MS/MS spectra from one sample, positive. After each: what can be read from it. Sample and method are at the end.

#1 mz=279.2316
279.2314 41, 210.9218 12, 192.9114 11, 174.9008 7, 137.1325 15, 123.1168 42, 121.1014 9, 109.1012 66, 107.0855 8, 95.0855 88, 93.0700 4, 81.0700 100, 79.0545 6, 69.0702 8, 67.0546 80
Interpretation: Composition C18H31O2+; not identified further. RT = 449 s.
Peaks: 67.0546 = C5H7+; 69.0702 = C5H9+; 79.0545 = C6H7+; 81.0700 = C6H9+; 93.0700 = C7H9+; 95.0855 = C7H11+; 107.0855 = C8H11+; 109.1012 = C8H13+; 121.1014 = C9H13+; 123.1168 = C9H15+; 137.1325 = C10H17+; 279.2314 = precursor

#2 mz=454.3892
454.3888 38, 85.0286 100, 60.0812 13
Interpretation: Composition C27H52NO4+; not identified further. RT = 449 s.
Peaks: 60.0812 = C3H10N+; 85.0286 = C4H5O2+; 454.3888 = precursor

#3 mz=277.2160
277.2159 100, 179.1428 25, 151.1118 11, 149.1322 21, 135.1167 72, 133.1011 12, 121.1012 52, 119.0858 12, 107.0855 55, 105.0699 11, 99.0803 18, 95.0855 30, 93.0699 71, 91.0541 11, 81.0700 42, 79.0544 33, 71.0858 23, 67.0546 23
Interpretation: Composition C18H29O2+; not identified further. Possibly formed in the source. RT = 450 s.
Peaks: 67.0546 = C5H7+; 71.0858 = C5H11+; 79.0544 = C6H7+; 81.0700 = C6H9+; 91.0541 = C7H7+; 93.0699 = C7H9+; 95.0855 = C7H11+; 99.0803 = C6H11O+; 105.0699 = C8H9+; 107.0855 = C8H11+; 119.0858 = C9H11+; 121.1012 = C9H13+; 133.1011 = C10H13+; 135.1167 = C10H15+; 149.1322 = C11H17+; 151.1118 = C10H15O+; 179.1428 = C12H19O+; 277.2159 = precursor

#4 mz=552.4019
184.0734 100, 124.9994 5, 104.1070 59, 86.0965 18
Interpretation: lysophosphatidylcholine; LPC 20:0; C28H58NO7P; [M+H]+. The spectrum gives chain length, not branching or attachment site. RT = 453 s.
Peaks: 86.0965 = C5H12N+; 104.1070 = C5H14NO+; 124.9994 = C2H6O4P+; 184.0734 = C5H15NO4P+

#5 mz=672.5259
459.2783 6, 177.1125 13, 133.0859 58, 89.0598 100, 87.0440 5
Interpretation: C34H74NO11+; most likely C34H70O11 as [M+NH4]+. No structure assigned. RT = 459 s.
Peaks: 87.0440 = C4H7O2+; 89.0598 = C4H9O2+; 133.0859 = C6H13O3+; 177.1125 = C8H17O4+; 459.2783 = C20H43O11+
Chance of each structure for C34H70O11 [M+NH4]+: CCCCCCCCCCCCCCOCCOCCOCCOCCOCCOCCOCCOCCOCCOCCO: 0.28; CCCCCCCCCCCCC(C)OCCOCCOCCOCCOCCOCCOCCOCCOCCOCCO (in silico): 0.05; other: 0.67

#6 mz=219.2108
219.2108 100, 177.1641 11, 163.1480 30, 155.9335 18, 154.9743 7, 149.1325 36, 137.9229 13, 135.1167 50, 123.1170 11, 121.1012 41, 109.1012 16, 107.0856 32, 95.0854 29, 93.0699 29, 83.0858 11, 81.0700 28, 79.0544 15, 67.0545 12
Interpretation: Composition C16H27+; not identified further. RT = 463 s.
Peaks: 67.0545 = C5H7+; 79.0544 = C6H7+; 81.0700 = C6H9+; 83.0858 = C6H11+; 93.0699 = C7H9+; 95.0854 = C7H11+; 107.0856 = C8H11+; 109.1012 = C8H13+; 121.1012 = C9H13+; 123.1170 = C9H15+; 135.1167 = C10H15+; 149.1325 = C11H17+; 163.1480 = C12H19+; 177.1641 = C13H21+; 219.2108 = precursor

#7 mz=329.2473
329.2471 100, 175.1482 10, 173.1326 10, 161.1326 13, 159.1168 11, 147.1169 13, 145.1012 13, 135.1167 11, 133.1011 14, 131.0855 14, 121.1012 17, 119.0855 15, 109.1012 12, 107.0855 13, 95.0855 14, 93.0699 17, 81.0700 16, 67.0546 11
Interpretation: Composition C22H33O2+; not identified further. RT = 465 s.
Peaks: 67.0546 = C5H7+; 81.0700 = C6H9+; 93.0699 = C7H9+; 95.0855 = C7H11+; 107.0855 = C8H11+; 109.1012 = C8H13+; 119.0855 = C9H11+; 121.1012 = C9H13+; 131.0855 = C10H11+; 133.1011 = C10H13+; 135.1167 = C10H15+; 145.1012 = C11H13+; 147.1169 = C11H15+; 159.1168 = C12H15+; 161.1326 = C12H17+; 173.1326 = C13H17+; 175.1482 = C13H19+; 329.2471 = precursor

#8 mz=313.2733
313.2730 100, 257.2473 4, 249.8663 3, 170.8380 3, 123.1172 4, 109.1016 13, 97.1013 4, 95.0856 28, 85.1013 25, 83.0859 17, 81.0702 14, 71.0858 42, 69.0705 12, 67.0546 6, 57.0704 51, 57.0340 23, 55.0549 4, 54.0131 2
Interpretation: Composition C19H37O3+; not identified further. RT = 466 s.
Peaks: 55.0549 = C4H7+; 57.0340 = C3H5O+; 57.0704 = C4H9+; 67.0546 = C5H7+; 69.0705 = C5H9+; 71.0858 = C5H11+; 81.0702 = C6H9+; 83.0859 = C6H11+; 85.1013 = C6H13+; 95.0856 = C7H11+; 97.1013 = C7H13+; 109.1016 = C8H13+; 123.1172 = C9H15+; 257.2473 = C16H33O2+; 313.2730 = precursor

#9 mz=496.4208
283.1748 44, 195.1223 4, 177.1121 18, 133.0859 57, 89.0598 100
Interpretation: C26H58NO7+; most likely C26H54O7 as [M+NH4]+. No structure assigned. Likely class: Organooxygen compounds. RT = 467 s.
Peaks: 195.1223 = C8H19O5+; 283.1748 = C12H27O7+
Chance of each structure for C26H54O7 [M+NH4]+: 3,6,9,12,15,18-Hexaoxadotriacontan-1-ol, CCCCCCCCCCCCCCOCCOCCOCCOCCOCCOCCO: 0.30; CCCCCCCCCCCCC(C)OCCOCCOCCOCCOCCOCCO (in silico): 0.07; other: 0.63

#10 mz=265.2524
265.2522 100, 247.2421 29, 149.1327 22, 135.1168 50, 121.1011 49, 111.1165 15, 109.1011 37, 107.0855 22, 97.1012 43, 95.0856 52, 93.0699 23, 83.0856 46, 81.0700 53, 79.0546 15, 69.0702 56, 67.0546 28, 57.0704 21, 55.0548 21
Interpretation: Composition C18H33O+; not identified further. Likely class: Fatty Acyls. RT = 467 s.
Peaks: 55.0548 = C4H7+; 57.0704 = C4H9+; 67.0546 = C5H7+; 69.0702 = C5H9+; 79.0546 = C6H7+; 81.0700 = C6H9+; 83.0856 = C6H11+; 93.0699 = C7H9+; 95.0856 = C7H11+; 97.1012 = C7H13+; 107.0855 = C8H11+; 109.1011 = C8H13+; 111.1165 = C8H15+; 121.1011 = C9H13+; 135.1168 = C10H15+; 149.1327 = C11H17+; 247.2421 = C18H31+; 265.2522 = precursor

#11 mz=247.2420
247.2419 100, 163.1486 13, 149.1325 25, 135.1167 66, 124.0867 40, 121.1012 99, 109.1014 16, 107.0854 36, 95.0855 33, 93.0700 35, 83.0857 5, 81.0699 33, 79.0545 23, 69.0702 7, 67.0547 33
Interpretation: Composition C18H31+; not identified further. RT = 468 s.
Peaks: 67.0547 = C5H7+; 69.0702 = C5H9+; 79.0545 = C6H7+; 81.0699 = C6H9+; 83.0857 = C6H11+; 93.0700 = C7H9+; 95.0855 = C7H11+; 107.0854 = C8H11+; 109.1014 = C8H13+; 121.1012 = C9H13+; 135.1167 = C10H15+; 149.1325 = C11H17+; 163.1486 = C12H19+; 247.2419 = precursor

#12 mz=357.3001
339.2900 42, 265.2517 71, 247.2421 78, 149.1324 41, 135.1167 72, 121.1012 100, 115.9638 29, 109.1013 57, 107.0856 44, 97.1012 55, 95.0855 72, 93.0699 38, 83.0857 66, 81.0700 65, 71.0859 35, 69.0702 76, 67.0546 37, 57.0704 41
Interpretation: [M+H]+ of MG 18:1, C21H40O4; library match, given at the level the spectrum supports. RT = 469 s.
Peaks: 57.0704 = C4H9+; 67.0546 = C5H7+; 69.0702 = C5H9+; 71.0859 = C5H11+; 81.0700 = C6H9+; 83.0857 = C6H11+; 93.0699 = C7H9+; 95.0855 = C7H11+; 97.1012 = C7H13+; 107.0856 = C8H11+; 109.1013 = C8H13+; 121.1012 = C9H13+; 135.1167 = C10H15+; 149.1324 = C11H17+; 247.2421 = C18H31+; 265.2517 = C18H33O+; 339.2900 = C21H39O3+

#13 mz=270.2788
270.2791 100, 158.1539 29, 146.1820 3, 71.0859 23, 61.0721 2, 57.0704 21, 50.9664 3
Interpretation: C17H36NO+; most likely C17H35NO as [M+H]+. No structure assigned. RT = 472 s.
Peaks: 57.0704 = C4H9+; 71.0859 = C5H11+; 158.1539 = C9H20NO+; 270.2791 = precursor
Chance of each structure for C17H35NO [M+H]+: N,N-bis(2-ethylhexyl)formamide, CCCCC(CC)CN(C=O)CC(CC)CCCC: 0.28; N,N-dioctylformamide, CCCCCCCCN(C=O)CCCCCCCC: 0.06; N-octylnonanamide, CCCCCCCCNC(=O)CCCCCCCC: 0.04; other: 0.62

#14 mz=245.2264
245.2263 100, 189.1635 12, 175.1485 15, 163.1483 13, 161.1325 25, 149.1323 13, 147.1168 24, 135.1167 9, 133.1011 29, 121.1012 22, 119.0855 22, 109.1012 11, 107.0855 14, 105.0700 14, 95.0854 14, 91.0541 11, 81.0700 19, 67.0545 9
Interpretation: Composition C18H29+; not identified further. RT = 474 s.
Peaks: 67.0545 = C5H7+; 81.0700 = C6H9+; 91.0541 = C7H7+; 95.0854 = C7H11+; 105.0700 = C8H9+; 107.0855 = C8H11+; 109.1012 = C8H13+; 119.0855 = C9H11+; 121.1012 = C9H13+; 133.1011 = C10H13+; 135.1167 = C10H15+; 147.1168 = C11H15+; 149.1323 = C11H17+; 161.1325 = C12H17+; 163.1483 = C12H19+; 175.1485 = C13H19+; 189.1635 = C14H21+; 245.2263 = precursor

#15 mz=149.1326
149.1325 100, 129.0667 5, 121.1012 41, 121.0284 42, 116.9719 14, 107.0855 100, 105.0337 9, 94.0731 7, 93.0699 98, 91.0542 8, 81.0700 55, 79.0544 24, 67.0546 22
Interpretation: Composition C11H17+; not identified further. RT = 474 s.
Peaks: 67.0546 = C5H7+; 79.0544 = C6H7+; 81.0700 = C6H9+; 91.0542 = C7H7+; 93.0699 = C7H9+; 107.0855 = C8H11+; 121.1012 = C9H13+; 149.1325 = precursor

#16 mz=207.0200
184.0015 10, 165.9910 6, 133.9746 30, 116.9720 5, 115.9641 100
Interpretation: No annotation. RT = 497 s

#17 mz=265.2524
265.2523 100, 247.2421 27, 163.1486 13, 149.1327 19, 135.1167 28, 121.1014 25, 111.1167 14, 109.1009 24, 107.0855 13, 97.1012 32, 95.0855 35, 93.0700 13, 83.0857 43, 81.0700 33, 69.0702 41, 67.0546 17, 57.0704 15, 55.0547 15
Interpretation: FA 18:1, C18H34O2, [M+H-H2O]+ (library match). RT = 503 s.
Peaks: 55.0547 = C4H7+; 57.0704 = C4H9+; 67.0546 = C5H7+; 69.0702 = C5H9+; 81.0700 = C6H9+; 83.0857 = C6H11+; 93.0700 = C7H9+; 95.0855 = C7H11+; 97.1012 = C7H13+; 107.0855 = C8H11+; 109.1009 = C8H13+; 111.1167 = C8H15+; 121.1014 = C9H13+; 135.1167 = C10H15+; 149.1327 = C11H17+; 163.1486 = C12H19+; 247.2421 = C18H31+; 265.2523 = precursor

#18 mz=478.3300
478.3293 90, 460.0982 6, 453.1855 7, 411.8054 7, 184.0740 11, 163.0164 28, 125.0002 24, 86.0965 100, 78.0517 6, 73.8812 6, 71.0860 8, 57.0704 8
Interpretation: Composition C24H49NO6P+; not identified further. RT = 504 s.
Peaks: 57.0704 = C4H9+; 71.0860 = C5H11+; 86.0965 = C5H12N+; 125.0002 = C2H6O4P+; 163.0164 = C5H8O4P+; 184.0740 = C5H15NO4P+; 478.3293 = precursor

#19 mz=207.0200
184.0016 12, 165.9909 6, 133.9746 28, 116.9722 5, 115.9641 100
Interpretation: Not annotated. RT = 528 s

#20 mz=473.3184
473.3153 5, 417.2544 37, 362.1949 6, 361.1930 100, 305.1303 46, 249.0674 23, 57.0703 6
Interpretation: C29H46O3P+; most likely C29H45O3P as [M+H]+. No structure assigned. Likely class: Benzene and substituted derivatives. RT = 545 s.
Peaks: 57.0703 = C4H9+; 249.0674 = C13H14O3P+; 305.1303 = C17H22O3P+; 361.1930 = C21H30O3P+; 417.2544 = C25H38O3P+; 473.3153 = precursor
Chance of each structure for C29H45O3P [M+H]+: CC(C)(C)c1ccc(OP(C)(=O)Oc2ccc(C(C)(C)C)cc2C(C)(C)C)c(C(C)(C)C)c1: 0.25; bis(2,4-ditert-butylphenyl) methyl phosphite, COP(Oc1ccc(C(C)(C)C)cc1C(C)(C)C)Oc1ccc(C(C)(C)C)cc1C(C)(C)C: 0.14; Cc1cc(C(C)(C)C)c(OP(O)Oc2ccc(C(C)(C)C)cc2C(C)(C)C)c(C(C)(C)C)c1: 0.11; other: 0.50

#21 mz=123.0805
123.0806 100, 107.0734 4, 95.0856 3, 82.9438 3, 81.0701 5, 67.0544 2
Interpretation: Composition C8H11O+; not identified further. RT = 584 s.
Peaks: 67.0544 = C5H7+; 81.0701 = C6H9+; 95.0856 = C7H11+; 123.0806 = precursor
Chance of each structure for C8H10O [M+H]+: octa-3,6,7-trien-2-one, C=C=CCC=CC(C)=O: 0.14; 1,2,3,5-tetrahydropentalen-2-ol, OC1CC2=CCC=C2C1: 0.10; spiro[bicyclo[2.2.1]hept-2-ene-7,2'-oxirane], C1=CC2CCC1C21CO1: 0.07; tetracyclo[3.3.0.02,8.04,6]octan-3-ol, OC1C2C3CC4C1C4C32: 0.03; other: 0.66

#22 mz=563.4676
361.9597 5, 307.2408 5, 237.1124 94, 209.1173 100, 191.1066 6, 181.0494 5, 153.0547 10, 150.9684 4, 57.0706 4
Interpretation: C35H63O5+; most likely C35H62O5 as [M+H]+. No structure assigned. RT = 623 s.
Peaks: 57.0706 = C4H9+; 153.0547 = C8H9O3+; 181.0494 = C9H9O4+; 191.1066 = C12H15O2+; 209.1173 = C12H17O3+; 237.1124 = C13H17O4+

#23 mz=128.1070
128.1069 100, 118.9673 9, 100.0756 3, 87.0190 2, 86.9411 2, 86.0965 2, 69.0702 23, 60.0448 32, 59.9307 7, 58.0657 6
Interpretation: Composition C7H14NO+; not identified further. RT = 702 s.
Peaks: 58.0657 = C3H8N+; 60.0448 = C2H6NO+; 69.0702 = C5H9+; 86.0965 = C5H12N+; 100.0756 = C5H10NO+; 128.1069 = precursor
Chance of each structure for C7H13NO [M+H]+: N-cyclopentylacetamide, CC(=O)NC1CCCC1: 0.17; 2,4,4-trimethyl-5,6-dihydro-1,3-oxazine, CC1=NC(C)(C)CCO1: 0.04; other: 0.79

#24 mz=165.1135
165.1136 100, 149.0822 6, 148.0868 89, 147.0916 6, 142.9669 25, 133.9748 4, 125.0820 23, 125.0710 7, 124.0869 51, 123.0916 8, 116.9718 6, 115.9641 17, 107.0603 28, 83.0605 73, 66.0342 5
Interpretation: Composition C8H13N4+; not identified further. RT = 706 s.
Peaks: 66.0342 = C4H4N+; 83.0605 = C4H7N2+; 107.0603 = C6H7N2+; 123.0916 = C7H11N2+; 124.0869 = C6H10N3+; 125.0820 = C5H9N4+; 148.0868 = C8H10N3+; 149.0822 = C7H9N4+; 165.1136 = precursor

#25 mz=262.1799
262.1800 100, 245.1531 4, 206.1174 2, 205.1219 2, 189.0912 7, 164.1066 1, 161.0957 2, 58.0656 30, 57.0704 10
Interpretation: Composition C16H24NO2+; not identified further. RT = 707 s.
Peaks: 57.0704 = C4H9+; 58.0656 = C3H8N+; 161.0957 = C11H13O+; 164.1066 = C10H14NO+; 189.0912 = C12H13O2+; 205.1219 = C13H17O2+; 206.1174 = C12H16NO2+; 245.1531 = C16H21O2+; 262.1800 = precursor

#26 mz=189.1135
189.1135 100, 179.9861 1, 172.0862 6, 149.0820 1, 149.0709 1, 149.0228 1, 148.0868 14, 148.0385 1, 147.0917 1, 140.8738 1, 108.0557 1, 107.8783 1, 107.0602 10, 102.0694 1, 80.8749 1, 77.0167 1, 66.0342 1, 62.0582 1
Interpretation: Composition C10H13N4+; not identified further. RT = 708 s.
Peaks: 66.0342 = C4H4N+; 107.0602 = C6H7N2+; 108.0557 = C5H6N3+; 147.0917 = C9H11N2+; 148.0868 = C8H10N3+; 149.0820 = C7H9N4+; 172.0862 = C10H10N3+; 189.1135 = precursor

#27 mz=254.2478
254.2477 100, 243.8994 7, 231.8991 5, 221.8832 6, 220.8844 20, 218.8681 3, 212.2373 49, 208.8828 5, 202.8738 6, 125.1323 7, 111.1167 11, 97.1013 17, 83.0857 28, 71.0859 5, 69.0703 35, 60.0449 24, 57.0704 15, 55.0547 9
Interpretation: Composition C16H32NO+; not identified further. RT = 708 s.
Peaks: 55.0547 = C4H7+; 57.0704 = C4H9+; 60.0449 = C2H6NO+; 69.0703 = C5H9+; 71.0859 = C5H11+; 83.0857 = C6H11+; 97.1013 = C7H13+; 111.1167 = C8H15+; 125.1323 = C9H17+; 212.2373 = C14H30N+; 254.2477 = precursor
Chance of each structure: N-[(Z)-tetradec-9-enyl]acetamide, CCCCC=CCCCCCCCCNC(C)=O as [M+H]+: 0.19; N-(3-hydroxytetradecan-2-yl)acetamide, CCCCCCCCCCCC(O)C(C)NC(C)=O as [M+H-H2O]+: 0.04; other: 0.77

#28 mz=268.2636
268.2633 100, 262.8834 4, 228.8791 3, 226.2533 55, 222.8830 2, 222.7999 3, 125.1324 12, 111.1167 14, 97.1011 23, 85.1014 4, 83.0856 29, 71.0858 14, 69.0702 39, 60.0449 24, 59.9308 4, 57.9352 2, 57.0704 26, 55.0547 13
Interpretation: Composition C17H34NO+; not identified further. RT = 709 s.
Peaks: 55.0547 = C4H7+; 57.0704 = C4H9+; 60.0449 = C2H6NO+; 69.0702 = C5H9+; 71.0858 = C5H11+; 83.0856 = C6H11+; 85.1014 = C6H13+; 97.1011 = C7H13+; 111.1167 = C8H15+; 125.1324 = C9H17+; 226.2533 = C15H32N+; 268.2633 = precursor

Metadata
Source: Mus musculus
Mass spectrometer: Q Exactive
Preparation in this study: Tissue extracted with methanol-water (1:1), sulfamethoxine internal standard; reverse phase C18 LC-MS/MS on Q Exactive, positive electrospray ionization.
Run details: extract: methanol-water (1:1); sex: female; method: C18 reverse phase, positive ESI, Q Exactive; material: ovary
Study: ABX 3D Mouse Plates 17-21
Accession: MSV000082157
